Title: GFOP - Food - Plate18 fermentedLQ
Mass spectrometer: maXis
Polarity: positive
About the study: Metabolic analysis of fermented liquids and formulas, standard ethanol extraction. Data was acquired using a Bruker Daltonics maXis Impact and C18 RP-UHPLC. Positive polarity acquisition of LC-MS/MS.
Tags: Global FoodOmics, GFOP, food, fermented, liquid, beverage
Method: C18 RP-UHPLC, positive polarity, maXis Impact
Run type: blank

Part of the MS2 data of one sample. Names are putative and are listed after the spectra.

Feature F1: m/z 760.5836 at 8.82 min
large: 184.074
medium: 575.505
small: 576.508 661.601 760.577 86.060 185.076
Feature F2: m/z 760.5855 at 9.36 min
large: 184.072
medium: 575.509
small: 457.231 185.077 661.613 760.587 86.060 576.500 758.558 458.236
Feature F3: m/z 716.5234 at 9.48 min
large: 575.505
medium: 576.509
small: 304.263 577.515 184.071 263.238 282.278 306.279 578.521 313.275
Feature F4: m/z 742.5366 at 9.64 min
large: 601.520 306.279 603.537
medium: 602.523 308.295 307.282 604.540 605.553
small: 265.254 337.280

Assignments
F1 (760.5836): PC 34:1, C42H82NO8P, [M+H]+; phosphatidylcholine by its class-specific fragments. Only the total of carbons and double bonds is known.
Assigned peaks: m/z 86.060 C4H8NO+; m/z 184.074 C5H15NO4P+; m/z 575.505 C37H67O4+; m/z 576.508 C37H68O4+•; m/z 760.577 C42H83NO8P+ (precursor)
F2 (760.5855): Level 3: PC 34:1 | C42H82NO8P | [M+H]+.
Assigned peaks: m/z 86.060 C4H8NO+; m/z 184.072 C5H15NO4P+; m/z 576.500 C36H66NO4+; m/z 760.587 C42H83NO8P+ (precursor)
F3 (716.5234): Ion formula C39H75NO8P+; adduct and structure open. Estimated probability 1.00.
Assigned peaks: m/z 263.238 C18H31O+; m/z 282.278 C18H36NO+; m/z 304.263 C20H34NO+; m/z 306.279 C20H36NO+; m/z 313.275 C19H37O3+; m/z 575.505 C37H67O4+
F4 (742.5366): Ion formula C41H77NO8P+; adduct and structure open. Likely class: Glycerophospholipids. Estimated probability 0.99.
Assigned peaks: m/z 306.279 C20H36NO+; m/z 308.295 C20H38NO+; m/z 601.520 C39H69O4+; m/z 603.537 C39H71O4+; m/z 605.553 C39H73O4+
